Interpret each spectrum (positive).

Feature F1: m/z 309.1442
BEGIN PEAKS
mass_to_charge: 84.081, I: 145, id: C5H10N+
mass_to_charge: 86.097, I: 262, id: C5H12N+
mass_to_charge: 129.102, I: 110, id: C6H13N2O+
mass_to_charge: 187.109, I: 54
mass_to_charge: 223.109, I: 52, id: C11H15N2O3+ loss of C4H6O2
mass_to_charge: 246.113, I: 51, id: C14H16NO3+ loss of CH5NO2
mass_to_charge: 247.145, I: 58, id: C14H19N2O2+ loss of CH2O3
mass_to_charge: 249.123, I: 50, id: C13H17N2O3+ loss of C2H4O2
mass_to_charge: 263.139, I: 79, id: C14H19N2O3+ loss of CH2O2
mass_to_charge: 273.123, I: 58, id: C15H17N2O3+ loss of 2 H2O
mass_to_charge: 291.097, I: 60
mass_to_charge: 291.134, I: 327, id: C15H19N2O4+ loss of H2O
mass_to_charge: 292.118, I: 70, id: C15H18NO5+ loss of NH3
mass_to_charge: 309.145, I: 999, id: C15H21N2O5+ (precursor)
END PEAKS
The ion is C15H21N2O5+. Confidence 0.99. RT = 2.6 min

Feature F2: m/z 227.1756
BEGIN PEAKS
mass_to_charge: 86.097, I: 48, id: C5H12N+
mass_to_charge: 100.112, I: 102, id: C6H14N+
mass_to_charge: 114.091, I: 999, id: C6H12NO+
mass_to_charge: 227.178, I: 246, id: C12H23N2O2+ (precursor)
END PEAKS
The ion is C12H23N2O2+. Confidence 0.99. RT = 2.7 min

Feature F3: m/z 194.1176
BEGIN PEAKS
mass_to_charge: 134.096, I: 12, id: C9H12N+ loss of C2H4O2
mass_to_charge: 135.044, I: 36, id: C8H7O2+ loss of C3H9N
mass_to_charge: 136.075, I: 44, id: C8H10NO+ loss of C3H6O
mass_to_charge: 137.083, I: 21, id: C8H11NO+•
mass_to_charge: 150.091, I: 29, id: C9H12NO+ loss of C2H4O
mass_to_charge: 151.099, I: 55, id: C9H13NO+•
mass_to_charge: 152.107, I: 20, id: C9H14NO+ loss of C2H2O
mass_to_charge: 161.084, I: 14
mass_to_charge: 162.091, I: 67, id: C10H12NO+ loss of CH4O
mass_to_charge: 176.070, I: 15
mass_to_charge: 176.107, I: 84, id: C11H14NO+ loss of H2O
mass_to_charge: 177.114, I: 12
mass_to_charge: 179.094, I: 144, id: C10H13NO2+•
mass_to_charge: 194.117, I: 999, id: C11H16NO2+ (precursor)
END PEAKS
The ion is C11H16NO2+. Confidence 1.00. RT = 2.7 min

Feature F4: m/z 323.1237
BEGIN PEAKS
mass_to_charge: 84.045, I: 59, id: C4H6NO+
mass_to_charge: 84.081, I: 146, id: C5H10N+
mass_to_charge: 86.097, I: 221, id: C5H12N+
mass_to_charge: 87.044, I: 58, id: C4H7O2+
mass_to_charge: 110.071, I: 60
mass_to_charge: 129.102, I: 111, id: C6H13N2O+
mass_to_charge: 261.123, I: 56, id: C14H17N2O3+ loss of CH2O3
mass_to_charge: 273.087, I: 66, id: C14H13N2O4+ loss of CH6O2
mass_to_charge: 277.119, I: 135, id: C14H17N2O4+ loss of CH2O2
mass_to_charge: 287.102, I: 164, id: C15H15N2O4+ loss of 2 H2O
mass_to_charge: 291.097, I: 220, id: C14H15N2O5+ loss of CH4O
mass_to_charge: 305.113, I: 372, id: C15H17N2O5+ loss of H2O
mass_to_charge: 305.149, I: 130
mass_to_charge: 323.123, I: 999, id: C15H19N2O6+ (precursor)
END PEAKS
The ion is C15H19N2O6+. Confidence 1.00. RT = 2.7 min

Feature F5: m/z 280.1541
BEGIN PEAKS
mass_to_charge: 84.045, I: 11, id: C4H6NO+
mass_to_charge: 84.081, I: 19, id: C5H10N+
mass_to_charge: 86.097, I: 51, id: C5H12N+
mass_to_charge: 129.102, I: 29
mass_to_charge: 138.128, I: 12, id: C9H16N+
mass_to_charge: 141.091, I: 10, id: C8H13O2+
mass_to_charge: 176.107, I: 13, id: C11H14NO+
mass_to_charge: 204.102, I: 18, id: C12H14NO2+ loss of C3H8O2
mass_to_charge: 222.113, I: 163, id: C12H16NO3+ loss of C3H6O
mass_to_charge: 236.119, I: 11
mass_to_charge: 262.108, I: 27
mass_to_charge: 262.144, I: 22, id: C15H20NO3+ loss of H2O
mass_to_charge: 262.180, I: 14
mass_to_charge: 280.154, I: 999, id: C15H22NO4+ (precursor)
END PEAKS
The ion is C15H22NO4+. Confidence 0.99. RT = 2.8 min

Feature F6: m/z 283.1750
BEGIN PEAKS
mass_to_charge: 84.081, I: 41
mass_to_charge: 89.060, I: 999, id: C4H9O2+ (piece *CCOCCO)
mass_to_charge: 129.102, I: 42
mass_to_charge: 133.086, I: 427, id: C6H13O3+ (piece *CCOCCOCCO)
mass_to_charge: 177.113, I: 74, id: C8H17O4+ (piece *CCOCCOCCOCCO)
mass_to_charge: 265.119, I: 41
END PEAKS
[M+H]+ of Hexaethylene glycol (C12H26O7); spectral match. OCCOCCOCCOCCOCCOCCO. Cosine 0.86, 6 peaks. RT = 2.8 min

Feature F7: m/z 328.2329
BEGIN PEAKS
mass_to_charge: 84.081, I: 101
mass_to_charge: 86.097, I: 127
mass_to_charge: 89.060, I: 847, id: C4H9O2+
mass_to_charge: 110.071, I: 50
mass_to_charge: 129.102, I: 60
mass_to_charge: 133.086, I: 683, id: C6H13O3+
mass_to_charge: 177.112, I: 257, id: C8H17O4+
mass_to_charge: 195.124, I: 60
mass_to_charge: 239.149, I: 47, id: C10H23O6+ loss of C4H11NO
mass_to_charge: 268.128, I: 46
mass_to_charge: 283.175, I: 999, id: C12H27O7+ loss of C2H7N
mass_to_charge: 293.100, I: 43
mass_to_charge: 310.133, I: 86
mass_to_charge: 311.118, I: 76
END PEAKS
Ion C14H34NO7+, likely [M+NH4]+ of C14H30O7; structure open. Class: Organooxygen compounds. Confidence 0.95. RT = 2.8 min

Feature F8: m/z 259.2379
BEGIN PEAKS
mass_to_charge: 84.081, I: 20, id: C5H10N+
mass_to_charge: 86.097, I: 103, id: C5H12N+
mass_to_charge: 98.096, I: 25
mass_to_charge: 101.060, I: 18
mass_to_charge: 111.044, I: 13
mass_to_charge: 128.107, I: 100, id: C7H14NO+
mass_to_charge: 129.055, I: 18
mass_to_charge: 145.134, I: 17, id: C7H17N2O+
mass_to_charge: 147.065, I: 15
mass_to_charge: 157.134, I: 18
mass_to_charge: 182.190, I: 57, id: C12H24N+ loss of C2H7NO2
mass_to_charge: 200.201, I: 29, id: C12H26NO+ loss of C2H5NO
mass_to_charge: 241.228, I: 307, id: C14H29N2O+ loss of H2O
mass_to_charge: 259.238, I: 999, id: C14H31N2O2+ (precursor)
END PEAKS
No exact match. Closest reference: a known compound, CC(=O)NCCCCCNC(C)CO ([M+H]+ 203.1754), shifted by +56.0626 (+C4H8). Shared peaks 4, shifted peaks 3. That gives C14H30N2O2 ([M+H]+). Treat the relationship as a lead only. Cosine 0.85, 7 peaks. RT = 2.8 min

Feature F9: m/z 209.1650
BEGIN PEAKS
mass_to_charge: 82.065, I: 142, id: C5H8N+
mass_to_charge: 83.086, I: 235, id: C6H11+
mass_to_charge: 84.081, I: 57, id: C5H10N+
mass_to_charge: 100.112, I: 844, id: C6H14N+
mass_to_charge: 110.060, I: 130, id: C6H8NO+ loss of C6H13N
mass_to_charge: 120.044, I: 130
mass_to_charge: 127.087, I: 101, id: C6H11N2O+ loss of C6H10
mass_to_charge: 138.055, I: 68
mass_to_charge: 139.087, I: 209, id: C7H11N2O+ loss of C5H10
mass_to_charge: 164.107, I: 171, id: C10H14NO+ loss of C2H7N
mass_to_charge: 173.100, I: 91
mass_to_charge: 191.125, I: 65
mass_to_charge: 192.102, I: 145
mass_to_charge: 209.165, I: 999, id: C12H21N2O+ (precursor)
END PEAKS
The ion is C12H21N2O+. Confidence 0.91. RT = 2.8 min

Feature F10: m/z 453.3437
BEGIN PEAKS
mass_to_charge: 100.112, I: 404, id: C6H14N+
mass_to_charge: 209.165, I: 236, id: C12H21N2O+
mass_to_charge: 227.175, I: 999, id: C12H23N2O2+
END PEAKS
The ion is C24H45N4O4+. Confidence 0.91. RT = 2.9 min

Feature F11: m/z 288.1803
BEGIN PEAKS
mass_to_charge: 84.081, I: 56, id: C5H10N+
mass_to_charge: 85.029, I: 189, id: C4H5O2+
mass_to_charge: 85.065, I: 999, id: C5H9O+
mass_to_charge: 86.097, I: 86, id: C5H12N+
mass_to_charge: 99.044, I: 58, id: C5H7O2+
mass_to_charge: 127.075, I: 42, id: C7H11O2+
mass_to_charge: 144.102, I: 40, id: C7H14NO2+
mass_to_charge: 145.050, I: 40, id: C6H9O4+
mass_to_charge: 145.086, I: 136, id: C7H13O3+
mass_to_charge: 228.105, I: 52
mass_to_charge: 229.107, I: 148, id: C11H17O5+ loss of C3H9N
mass_to_charge: 288.182, I: 833, id: C14H26NO5+ (precursor)
END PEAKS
The ion is C14H26NO5+. Confidence 1.00. RT = 2.9 min

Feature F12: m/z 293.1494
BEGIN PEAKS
mass_to_charge: 84.081, I: 45, id: C5H10N+
mass_to_charge: 86.097, I: 57, id: C5H12N+
mass_to_charge: 110.071, I: 20
mass_to_charge: 120.081, I: 23, id: C8H10N+
mass_to_charge: 129.102, I: 33, id: C6H13N2O+
mass_to_charge: 206.118, I: 26, id: C12H16NO2+ loss of C3H5NO2
mass_to_charge: 231.150, I: 26, id: C14H19N2O+ loss of CH2O3
mass_to_charge: 247.145, I: 35, id: C14H19N2O2+ loss of CH2O2
mass_to_charge: 249.159, I: 29, id: C14H21N2O2+ loss of CO2
mass_to_charge: 261.126, I: 25
mass_to_charge: 275.103, I: 33
mass_to_charge: 275.139, I: 184, id: C15H19N2O3+ loss of H2O
mass_to_charge: 276.124, I: 20, id: C15H18NO4+ loss of NH3
mass_to_charge: 293.150, I: 999, id: C15H21N2O4+ (precursor)
END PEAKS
The ion is C15H21N2O4+. Confidence 0.97. RT = 2.9 min

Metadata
Source given for the study: environmental samples
Acquired on: Q Exactive
Setting: coral reef, Moorea
Material: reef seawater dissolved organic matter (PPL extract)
Extract: solid-phase extraction (PPL)
Dataset: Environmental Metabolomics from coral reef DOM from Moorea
